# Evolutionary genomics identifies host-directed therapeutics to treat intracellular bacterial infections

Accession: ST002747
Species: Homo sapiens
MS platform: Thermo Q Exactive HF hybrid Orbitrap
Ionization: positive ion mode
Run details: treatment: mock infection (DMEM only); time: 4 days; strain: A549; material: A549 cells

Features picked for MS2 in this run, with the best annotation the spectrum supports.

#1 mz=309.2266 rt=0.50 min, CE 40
57.034, 7 (C3H5O+) / 59.050, 100 (C3H7O+) / 117.091, 18 (C6H13O2+ loss of C9H20O4) / 175.133, 3 / 301.785, 2
Which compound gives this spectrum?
C15H33O6+; most likely C15H32O6 as [M+H]+. No structure assigned. Class: Organooxygen compounds.
Possible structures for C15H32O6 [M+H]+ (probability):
- PPG (5), CC(O)COC(C)COC(C)COC(C)COC(C)CO 0.28
- CC(O)COCC(C)OC(C)COCC(C)OC(C)CO 0.08
- CC(O)COC(C)COCC(C)OCC(C)OCC(C)O 0.04
- OCCCOCCCOCCCOCCCOCCCO 0.03
- not listed 0.57

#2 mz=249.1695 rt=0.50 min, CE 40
57.034, 27 (C3H5O+ loss of C9H20O4) / 59.050, 100 (C3H7O+ loss of C9H18O4) / 69.071, 7 (C5H9+ loss of C7H16O5) / 75.045, 17 (C3H7O2+ loss of C9H18O3) / 87.081, 3 / 97.065, 19 (C6H9O+ loss of C6H16O4) / 99.081, 3 / 112.954, 2 / 115.076, 79 (C6H11O2+ loss of C6H14O3) / 117.092, 6 (C6H13O2+ loss of C6H12O3) / 132.139, 5 / 133.087, 3 / 161.097, 2 / 189.127, 3
Which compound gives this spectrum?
C12H25O5+; most likely C12H24O5 as [M+H]+. No structure assigned. Class: Organooxygen compounds.

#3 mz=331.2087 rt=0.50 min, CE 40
98.985, 2 / 113.060, 1 (C6H9O2+) / 197.071, 1 / 301.784, 1 / 331.209, 100 (C15H32NaO6+ (precursor))
Annotation?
C15H32NaO6+; most likely C15H32O6 as [M+Na]+. No structure assigned. Class: Organooxygen compounds. This ion alone may not settle the call.

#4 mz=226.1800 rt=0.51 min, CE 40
55.019, 4 (C3H3O+ loss of C10H21NO) / 55.055, 36 (C4H7+ loss of C9H17NO2) / 57.071, 15 (C4H9+ loss of C9H15NO2) / 67.055, 19 (C5H7+ loss of C8H17NO2) / 69.071, 31 (C5H9+ loss of C8H15NO2) / 71.086, 6 (C5H11+ loss of C8H13NO2) / 72.082, 4 (C4H10N+ loss of C9H14O2) / 79.055, 13 (C6H7+ loss of C7H17NO2) / 81.071, 36 (C6H9+ loss of C7H15NO2) / 83.086, 37 (C6H11+ loss of C7H13NO2) / 85.066, 3 (C5H9O+ loss of C8H15NO) / 86.061, 5 (C4H8NO+ loss of C9H16O) / 93.071, 17 (C7H9+ loss of C6H15NO2) / 95.086, 28 (C7H11+ loss of C6H13NO2) / 96.082, 4 (C6H10N+ loss of C7H14O2) / 97.065, 11 (C6H9O+ loss of C7H15NO) / 97.102, 20 (C7H13+ loss of C6H11NO2) / 100.076, 7 (C5H10NO+ loss of C8H14O) / 107.086, 19 (C8H11+ loss of C5H13NO2) / 109.102, 4 (C8H13+ loss of C5H11NO2) / 110.097, 5 (C7H12N+ loss of C6H12O2) / 111.081, 8 (C7H11O+ loss of C6H13NO) / 114.092, 4 (C6H12NO+ loss of C7H12O) / 121.102, 16 (C9H13+ loss of C4H11NO2) / 124.113, 7 (C8H14N+ loss of C5H10O2) / 125.096, 3 (C8H13O+ loss of C5H11NO) / 131.086, 5 (C10H11+ loss of C3H13NO2) / 135.117, 4 (C10H15+ loss of C3H9NO2) / 138.128, 5 (C9H16N+ loss of C4H8O2) / 163.148, 26 (C12H19+ loss of CH5NO2) / 173.133, 8 (C13H17+ loss of 2 H2O + NH3) / 180.175, 50 (C12H22N+ loss of CH2O2) / 181.159, 10 / 198.186, 11 (C12H24NO+ loss of CO) / 208.170, 12 / 226.180, 100 (C13H24NO2+ (precursor))
Annotation?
Composition C13H24NO2+; not identified further.

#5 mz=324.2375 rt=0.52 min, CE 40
57.034, 16 (C3H5O+) / 59.050, 100 (C3H7O+) / 69.071, 3 / 75.045, 4 (C3H7O2+) / 87.045, 3 / 97.066, 12 (C6H9O+) / 101.060, 10 (C5H9O2+) / 113.060, 9 (C6H9O2+) / 115.076, 81 (C6H11O2+) / 117.092, 14 (C6H13O2+) / 173.118, 5 (C9H17O3+ loss of C6H17NO3) / 175.134, 4 (C9H19O3+ loss of C6H15NO3) / 219.175, 4 / 289.202, 2 / 301.806, 3
Which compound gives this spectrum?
C15H34NO6+; most likely C15H30O6 as [M+NH4]+. No structure assigned.

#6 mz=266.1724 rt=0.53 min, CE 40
59.050, 1 (C3H7O+) / 65.031, 1 / 266.173, 100 (C13H25NNaO3+ (precursor))
Which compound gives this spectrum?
C13H25NNaO3+; most likely C13H25NO3 as [M+Na]+. No structure assigned. Class: Fatty Acyls. This ion alone may not settle the call.

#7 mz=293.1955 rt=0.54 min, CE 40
59.050, 9 (C3H7O+) / 101.060, 100 (C5H9O2+ loss of C9H20O4)
Identity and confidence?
Composition C14H29O6+; not identified further.

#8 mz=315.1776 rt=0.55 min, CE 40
55.055, 2 (C4H7+) / 67.055, 1 (C5H7+) / 69.071, 4 (C5H9+) / 79.055, 2 (C6H7+) / 81.071, 2 (C6H9+) / 88.113, 3 / 91.055, 1 (C7H7+) / 93.071, 2 (C7H9+) / 95.086, 2 (C7H11+) / 96.124, 1 / 97.066, 2 (C6H9O+) / 97.102, 2 (C7H13+) / 102.128, 1 / 107.086, 1 (C8H11+) / 111.095, 1 / 111.117, 1 (C8H15+) / 121.102, 6 (C9H13+ loss of C5H15NaO6) / 139.111, 5 / 149.097, 1 (C10H13O+ loss of C4H15NaO5) / 157.123, 1 (C9H17O2+ loss of C5H11NaO4) / 161.181, 1 / 167.106, 1 / 185.118, 1 (C10H17O3+ loss of C4H11NaO3) / 203.128, 9 (C10H19O4+ loss of C4H9NaO2) / 212.201, 2 / 255.155, 1 / 259.190, 3 / 301.045, 1 / 301.802, 1 / 315.178, 100 (C14H28NaO6+ (precursor))
Annotation?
C14H28NaO6+; most likely C14H28O6 as [M+Na]+. No structure assigned. This ion alone may not settle the call.

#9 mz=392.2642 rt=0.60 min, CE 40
67.055, 4 / 69.034, 10 (C4H5O+) / 88.113, 5 / 92.886, 3 / 97.066, 7 (C6H9O+) / 99.045, 9 (C5H7O2+) / 113.060, 100 (C6H9O2+) / 116.912, 3 / 123.081, 5 (C8H11O+) / 149.024, 6 (C8H5O3+) / 277.893, 3 / 283.818, 3 / 301.805, 6 / 376.081, 3
Best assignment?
Composition C19H38NO7+; not identified further.

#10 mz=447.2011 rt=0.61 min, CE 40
59.062, 5 / 69.034, 3 / 105.071, 9 (C8H9+) / 123.081, 5 (C8H11O+) / 133.065, 100 (C9H9O+) / 228.170, 3 / 279.124, 5 (C15H19O5+ loss of C9H12O3) / 301.804, 4
Which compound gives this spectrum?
C24H31O8+; most likely C24H30O8 as [M+H]+. No structure assigned. Class: Benzene and substituted derivatives.

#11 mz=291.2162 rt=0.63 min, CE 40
57.034, 100 (C3H5O+) / 59.050, 70 (C3H7O+) / 81.071, 5 (C6H9+) / 97.066, 3 / 99.081, 9 (C6H11O+ loss of C9H20O4) / 101.097, 3 / 115.076, 9 (C6H11O2+ loss of C9H20O3) / 117.084, 3 / 117.091, 10 (C6H13O2+ loss of C9H18O3) / 157.123, 15 (C9H17O2+ loss of C6H14O3)
Identity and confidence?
Composition C15H31O5+; not identified further.

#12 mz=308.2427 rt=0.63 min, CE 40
57.034, 100 (C3H5O+) / 59.050, 57 (C3H7O+) / 81.071, 6 (C6H9+) / 99.081, 14 (C6H11O+) / 101.061, 9 (C5H9O2+) / 101.096, 6 (C6H13O+) / 115.076, 9 (C6H11O2+ loss of C9H23NO3) / 116.996, 3 / 117.092, 11 (C6H13O2+ loss of C9H21NO3) / 129.073, 7 / 133.105, 3 / 157.123, 34 (C9H17O2+ loss of C6H17NO3) / 180.044, 3 / 210.125, 3 / 258.053, 3 / 291.217, 25 / 301.797, 5
Best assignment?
C15H34NO5+; most likely C15H30O5 as [M+NH4]+. No structure assigned.
Possible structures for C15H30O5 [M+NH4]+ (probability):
- C=CCOCC(C)OCC(C)OCC(C)OCC(C)O 0.44
- 2-[2-[2-(2-prop-2-enoxypropoxy)propoxy]propoxy]propan-1-ol, C=CCOC(C)COC(C)COC(C)COC(C)CO 0.09
- CC1COC(C)COC(C)COC(C)COC(C)CO1 (in silico) 0.03
- not listed 0.44

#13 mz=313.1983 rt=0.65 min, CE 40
91.055, 49 (C7H7+) / 149.024, 19 / 206.782, 3 / 267.716, 3 / 271.152, 7 (C12H24NaO5+ loss of C3H6) / 301.774, 3 / 301.811, 4 / 313.199, 100 (C15H30NaO5+ (precursor))
Which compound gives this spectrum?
C15H30NaO5+; most likely C15H30O5 as [M+Na]+. No structure assigned. This ion alone may not settle the call.

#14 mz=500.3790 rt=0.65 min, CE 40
57.034, 6 (C3H5O+) / 59.050, 100 (C3H7O+) / 88.113, 18 / 102.129, 13 / 106.066, 5 / 117.092, 21 (C6H13O2+) / 175.133, 11 / 301.795, 10 / 412.042, 6
Identity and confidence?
[M+NH4]+ of C24H50O9: PPG (8), CC(O)COC(C)COC(C)COC(C)COC(C)COC(C)COC(C)COC(C)CO. Class: Organooxygen compounds.
Possible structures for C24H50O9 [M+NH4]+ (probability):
- PPG (8), CC(O)COC(C)COC(C)COC(C)COC(C)COC(C)COC(C)COC(C)CO 0.90
- not listed 0.10

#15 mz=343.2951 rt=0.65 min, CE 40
57.071, 11 (C4H9+) / 58.066, 3 (C3H8N+) / 71.086, 6 (C5H11+) / 81.071, 2 (C6H9+) / 85.102, 4 (C6H13+) / 95.086, 4 (C7H11+) / 109.102, 3 (C8H13+) / 183.175, 3 (C12H23O+ loss of C7H16N2O2) / 240.232, 100 / 301.802, 2
What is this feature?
[M+H]+ of Lauramidopropyl betaine (C19H38N2O3); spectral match. CCCCCCCCCCCC(=O)NCCC[N+](C)(C)CC(=O)[O-] Chain, branch and double-bond positions are not determined. Belongs to Organic acids and derivatives / Carboxylic acids and derivatives.

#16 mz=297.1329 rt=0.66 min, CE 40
69.034, 3 / 79.055, 2 / 81.034, 2 / 83.050, 2 / 105.071, 9 (C8H9+ loss of C7H12O6) / 107.086, 2 / 123.081, 3 / 133.065, 100 (C9H9O+ loss of C6H12O5) / 297.134, 2 (C15H21O6+ (precursor))
Identity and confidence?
Composition C15H21O6+; not identified further.

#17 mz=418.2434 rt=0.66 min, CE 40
54.000, 10 / 55.055, 67 (C4H7+) / 59.050, 10 (C3H7O+) / 83.050, 19 (C5H7O+) / 88.113, 26 / 95.087, 22 (C7H11+) / 97.066, 20 (C6H9O+) / 99.045, 12 (C5H7O2+) / 101.060, 70 (C5H9O2+) / 111.045, 86 (C6H7O2+) / 112.071, 9 / 118.003, 10 / 121.101, 12 (C9H13+) / 123.081, 15 (C8H11O+) / 125.098, 14 (C8H13O+) / 129.055, 70 (C6H9O3+) / 147.066, 24 (C6H11O4+) / 183.102, 19 (C10H15O3+) / 201.112, 100 (C10H17O4+) / 329.161, 18 (C16H25O7+ loss of C4H11NO) / 332.879, 10 / 401.217, 75 / 412.114, 11
Identity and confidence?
Composition C20H36NO8+; not identified further.

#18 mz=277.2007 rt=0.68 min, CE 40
57.071, 51 (C4H9+) / 73.029, 11 (C3H5O2+) / 101.060, 2 / 171.138, 100 (C10H19O2+ loss of C4H10O3)
Best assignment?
C14H29O5+; most likely C14H28O5 as [M+H]+. No structure assigned. Class: Fatty Acyls.
